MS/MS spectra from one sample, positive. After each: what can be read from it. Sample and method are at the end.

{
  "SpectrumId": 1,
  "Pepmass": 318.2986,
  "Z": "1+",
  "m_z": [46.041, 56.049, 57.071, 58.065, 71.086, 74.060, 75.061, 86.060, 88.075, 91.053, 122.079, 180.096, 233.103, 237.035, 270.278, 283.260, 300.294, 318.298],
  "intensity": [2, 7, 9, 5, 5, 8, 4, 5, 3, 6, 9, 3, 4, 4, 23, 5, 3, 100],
  "ion": ["", "C3H6N+", "", "C3H8N+", "C5H11+", "C3H8NO+", "", "C4H8NO+", "C4H10NO+", "C7H7+", "", "", "", "", "C17H36NO+", "", "", "C18H40NO3+ precursor"]
}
Ion formula C18H40NO3+; adduct and structure open. Confidence 0.94. Elutes at 6821 s.
Possible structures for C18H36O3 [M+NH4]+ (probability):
2-hydroxyoctadecanoate, CCCCCCCCCCCCCCCCC(O)C(=O)O (0.13)
something else (0.87)

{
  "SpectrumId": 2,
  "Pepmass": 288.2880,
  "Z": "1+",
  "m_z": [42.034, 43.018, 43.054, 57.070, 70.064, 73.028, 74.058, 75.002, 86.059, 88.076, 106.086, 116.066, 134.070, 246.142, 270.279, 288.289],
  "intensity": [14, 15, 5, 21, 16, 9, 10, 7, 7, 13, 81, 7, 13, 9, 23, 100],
  "ion": ["", "C2H3O+", "C3H7+", "C4H9+", "", "C3H5O2+", "", "", "", "", "", "", "", "", "C17H36NO+", "C17H38NO2+ precursor"]
}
Ion formula C17H38NO2+; adduct and structure open. Confidence 0.92. Elutes at 6856 s.

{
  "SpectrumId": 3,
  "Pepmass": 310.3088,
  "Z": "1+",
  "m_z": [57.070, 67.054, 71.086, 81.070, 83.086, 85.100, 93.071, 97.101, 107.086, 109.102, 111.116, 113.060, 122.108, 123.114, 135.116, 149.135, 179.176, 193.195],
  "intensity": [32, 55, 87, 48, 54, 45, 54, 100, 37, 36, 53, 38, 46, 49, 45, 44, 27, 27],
  "ion": ["C4H9+", "C5H7+", "C5H11+", "C6H9+", "C6H11+", "C6H13+", "C7H9+", "C7H13+", "C8H11+", "C8H13+", "C8H15+", "", "", "", "C10H15+", "", "", "C14H25+"]
}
Ion formula C20H40NO+; adduct and structure open. Confidence 0.95. Elutes at 6679 s.

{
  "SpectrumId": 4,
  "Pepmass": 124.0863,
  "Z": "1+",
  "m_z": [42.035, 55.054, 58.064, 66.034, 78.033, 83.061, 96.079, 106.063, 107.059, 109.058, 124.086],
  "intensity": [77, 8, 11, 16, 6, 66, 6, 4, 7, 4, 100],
  "ion": ["C2H4N+", "C4H7+", "", "C4H4N+", "C5H4N+", "C4H7N2+", "", "", "", "", "C6H10N3+ precursor"]
}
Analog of 2,3,5-Trimethylpyrazine (Cc1cnc(C)c(C)n1); mass difference +0.9952, +N -CH. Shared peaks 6, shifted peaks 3. That gives C6H9N3 ([M+H]+). Treat the relationship as a lead only. Elutes at 6361 s.

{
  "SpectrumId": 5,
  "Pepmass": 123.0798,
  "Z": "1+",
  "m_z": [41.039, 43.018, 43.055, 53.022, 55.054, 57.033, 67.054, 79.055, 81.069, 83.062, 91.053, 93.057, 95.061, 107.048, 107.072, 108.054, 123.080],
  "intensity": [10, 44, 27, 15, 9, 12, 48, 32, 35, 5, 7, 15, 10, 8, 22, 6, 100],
  "ion": ["C3H5+", "C2H3O+", "C3H7+", "", "C4H7+", "C3H5O+", "C5H7+", "C6H7+", "C6H9+", "", "C7H7+", "", "", "C7H7O+", "", "", "C8H11O+ precursor"]
}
Ion C8H11O+, likely [M+H]+ of C8H10O; structure open. Confidence 0.91. Elutes at 6311 s.

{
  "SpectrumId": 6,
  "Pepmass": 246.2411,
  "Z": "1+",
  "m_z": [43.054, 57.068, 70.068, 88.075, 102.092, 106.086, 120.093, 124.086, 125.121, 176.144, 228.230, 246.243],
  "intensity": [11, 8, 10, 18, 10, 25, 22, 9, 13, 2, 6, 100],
  "ion": ["C3H7+", "", "", "", "", "", "", "", "", "", "C14H30NO+", "C14H32NO2+ precursor"]
}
Ion formula C14H32NO2+; adduct and structure open. Confidence 0.98. Elutes at 6726 s.

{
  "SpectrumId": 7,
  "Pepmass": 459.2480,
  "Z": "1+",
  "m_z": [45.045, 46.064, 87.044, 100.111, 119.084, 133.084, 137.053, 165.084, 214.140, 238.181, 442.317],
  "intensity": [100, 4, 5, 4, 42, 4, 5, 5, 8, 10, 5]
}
No annotation. Elutes at 6607 s.

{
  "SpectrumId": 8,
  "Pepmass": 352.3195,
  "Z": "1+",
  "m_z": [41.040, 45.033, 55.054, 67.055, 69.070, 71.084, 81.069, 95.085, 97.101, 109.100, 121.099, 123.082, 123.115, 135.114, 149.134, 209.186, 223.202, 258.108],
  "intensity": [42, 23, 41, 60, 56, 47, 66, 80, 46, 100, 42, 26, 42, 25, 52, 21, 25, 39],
  "ion": ["C3H5+", "C2H5O+", "C4H7+", "C5H7+", "C5H9+", "", "C6H9+", "C7H11+", "C7H13+", "C8H13+", "", "", "", "", "", "", "", ""]
}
Ion formula C22H42NO2+; adduct and structure open. Confidence 0.91. Elutes at 6319 s.

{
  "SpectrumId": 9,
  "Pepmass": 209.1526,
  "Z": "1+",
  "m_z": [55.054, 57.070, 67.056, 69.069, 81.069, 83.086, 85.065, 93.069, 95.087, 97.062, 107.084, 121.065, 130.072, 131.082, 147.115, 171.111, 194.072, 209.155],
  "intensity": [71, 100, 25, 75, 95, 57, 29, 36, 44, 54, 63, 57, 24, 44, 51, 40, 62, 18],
  "ion": ["C4H7+", "C4H9+", "", "C5H9+", "C6H9+", "C6H11+", "C5H9O+", "C7H9+", "", "", "C8H11+", "C8H9O+", "", "", "", "", "", "C13H21O2+ precursor"]
}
Ion C13H21O2+, likely [M+H]+ of C13H20O2; structure open. Confidence 0.91. Elutes at 6333 s.

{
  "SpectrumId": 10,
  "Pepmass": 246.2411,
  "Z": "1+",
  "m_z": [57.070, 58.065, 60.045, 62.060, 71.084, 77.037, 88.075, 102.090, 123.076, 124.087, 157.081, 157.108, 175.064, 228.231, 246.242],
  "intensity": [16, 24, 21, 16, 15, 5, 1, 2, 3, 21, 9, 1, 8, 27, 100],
  "ion": ["C4H9+", "C3H8N+", "C2H6NO+", "C2H8NO+", "C5H11+", "", "C4H10NO+", "C5H12NO+", "", "", "", "", "", "C14H30NO+", "C14H32NO2+ precursor"]
}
Ion formula C14H32NO2+; adduct and structure open. Confidence 0.97. Elutes at 6510 s.

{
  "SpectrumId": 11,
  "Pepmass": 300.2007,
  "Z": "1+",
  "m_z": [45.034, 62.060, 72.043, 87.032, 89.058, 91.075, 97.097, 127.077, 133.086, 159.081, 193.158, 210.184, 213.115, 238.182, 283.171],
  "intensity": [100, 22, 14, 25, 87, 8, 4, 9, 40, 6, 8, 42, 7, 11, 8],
  "ion": ["C2H5O+", "", "", "", "C4H9O2+", "C4H11O2+", "", "", "C6H13O3+", "C11H11O+", "", "", "", "", ""]
}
Ion formula C12H30NO7+; adduct and structure open. Confidence 0.91. Elutes at 6559 s.

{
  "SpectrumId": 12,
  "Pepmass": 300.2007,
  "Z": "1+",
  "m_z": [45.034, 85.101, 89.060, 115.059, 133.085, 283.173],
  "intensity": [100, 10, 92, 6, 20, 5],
  "ion": ["C2H5O+", "C6H13+", "C4H9O2+ (*CCOCCO)", "", "C6H13O3+ (*CCOCCOCCO)", "C12H27O7+"]
}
[M+NH4]+ of C12H26O7: Hexaethylene glycol, OCCOCCOCCOCCOCCOCCO. Confidence 0.90. Elutes at 6952 s.
Possible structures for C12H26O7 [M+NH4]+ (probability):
Hexaethylene glycol, OCCOCCOCCOCCOCCOCCO (0.90)
something else (0.10)

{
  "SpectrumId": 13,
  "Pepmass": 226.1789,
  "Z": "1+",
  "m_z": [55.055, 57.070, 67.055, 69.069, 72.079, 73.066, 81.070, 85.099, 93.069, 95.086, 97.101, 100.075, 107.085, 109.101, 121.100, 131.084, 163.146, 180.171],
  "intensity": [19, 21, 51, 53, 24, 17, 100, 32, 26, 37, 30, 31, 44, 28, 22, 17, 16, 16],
  "ion": ["C4H7+", "C4H9+", "C5H7+", "C5H9+", "", "C4H9O+", "C6H9+", "", "C7H9+", "C7H11+", "C7H13+", "C5H10NO+", "C8H11+", "C8H13+", "C9H13+", "", "", ""]
}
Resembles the [M+H-H2O]+ spectrum of FA 13:1;O2 (m/z 227.1642); the precursor differs by +HN -O. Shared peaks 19, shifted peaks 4. That gives C13H24NO2+. The scaffold is a hypothesis. Elutes at 6400 s.

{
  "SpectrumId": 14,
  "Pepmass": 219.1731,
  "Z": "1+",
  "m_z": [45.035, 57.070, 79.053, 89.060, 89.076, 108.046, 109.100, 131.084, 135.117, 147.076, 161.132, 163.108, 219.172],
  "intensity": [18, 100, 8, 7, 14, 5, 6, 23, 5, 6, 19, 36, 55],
  "ion": ["C2H5O+", "C4H9+", "", "", "", "", "C8H13+", "", "C10H15+", "", "C12H17+", "", "C15H23O+ precursor"]
}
Ion C15H23O+, likely [M+H]+ of C15H22O; structure open. Confidence 0.92. Elutes at 6421 s.

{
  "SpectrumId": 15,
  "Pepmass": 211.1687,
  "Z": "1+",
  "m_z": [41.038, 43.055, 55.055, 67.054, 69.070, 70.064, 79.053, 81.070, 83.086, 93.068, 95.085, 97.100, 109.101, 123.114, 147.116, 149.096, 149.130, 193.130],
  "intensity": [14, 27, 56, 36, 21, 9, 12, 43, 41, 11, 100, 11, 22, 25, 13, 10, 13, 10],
  "ion": ["C3H5+", "C3H7+", "C4H7+", "C5H7+", "C5H9+", "", "", "C6H9+", "C6H11+", "", "C7H11+", "C7H13+", "C8H13+", "", "C11H15+", "C10H13O+", "", ""]
}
Ion formula C13H23O2+; adduct and structure open. Confidence 1.00. Elutes at 6334 s.

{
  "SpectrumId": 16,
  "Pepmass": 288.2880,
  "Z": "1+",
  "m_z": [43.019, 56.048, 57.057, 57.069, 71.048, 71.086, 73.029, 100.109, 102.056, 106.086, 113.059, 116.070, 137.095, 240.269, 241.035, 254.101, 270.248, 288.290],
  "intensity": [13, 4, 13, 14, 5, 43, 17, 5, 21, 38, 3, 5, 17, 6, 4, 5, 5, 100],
  "ion": ["C2H3O+", "C3H6N+", "", "C4H9+", "C4H7O+", "C5H11+", "C3H5O2+", "", "", "C4H12NO2+", "", "", "", "C16H34N+", "", "", "", "C17H38NO2+ precursor"]
}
Ion formula C17H38NO2+; adduct and structure open. Class: Fatty Acyls. Confidence 0.94. Elutes at 6317 s.
Possible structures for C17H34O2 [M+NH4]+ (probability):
FA 17:0, CCCCCCCCCCCCCCCCC(=O)O (0.30)
something else (0.70)

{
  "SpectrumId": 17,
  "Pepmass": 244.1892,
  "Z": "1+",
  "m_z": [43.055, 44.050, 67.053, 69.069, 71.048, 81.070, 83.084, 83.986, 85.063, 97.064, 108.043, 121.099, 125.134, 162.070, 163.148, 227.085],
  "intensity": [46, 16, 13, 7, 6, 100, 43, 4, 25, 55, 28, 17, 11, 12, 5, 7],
  "ion": ["C3H7+", "C2H6N+", "", "C5H9+", "C4H7O+", "C6H9+", "", "", "", "C6H9O+", "", "", "", "", "C12H19+", ""]
}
Ion formula C13H26NO3+; adduct and structure open. Confidence 0.92. Elutes at 6377 s.

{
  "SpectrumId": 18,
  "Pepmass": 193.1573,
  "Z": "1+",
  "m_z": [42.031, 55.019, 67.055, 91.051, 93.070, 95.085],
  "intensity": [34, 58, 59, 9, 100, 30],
  "ion": ["", "C3H3O+", "C5H7+", "", "C7H9+", "C7H11+"]
}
Ion formula C13H21O+; adduct and structure open. Confidence 0.94. Elutes at 6319 s.

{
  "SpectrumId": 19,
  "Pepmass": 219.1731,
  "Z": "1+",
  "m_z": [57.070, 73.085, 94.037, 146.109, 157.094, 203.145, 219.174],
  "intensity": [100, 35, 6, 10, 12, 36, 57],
  "ion": ["C4H9+", "", "", "C11H14+•", "", "", "C15H23O+ precursor"]
}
Ion formula C15H23O+; adduct and structure open. Confidence 0.96. Elutes at 6309 s.

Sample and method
Species: Homo sapiens
Instrument: 6545 Q-TOF LC/MS
Dose: 12 uL injection
Title: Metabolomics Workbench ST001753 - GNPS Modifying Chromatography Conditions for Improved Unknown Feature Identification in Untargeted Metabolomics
Tags: GNPS
Repository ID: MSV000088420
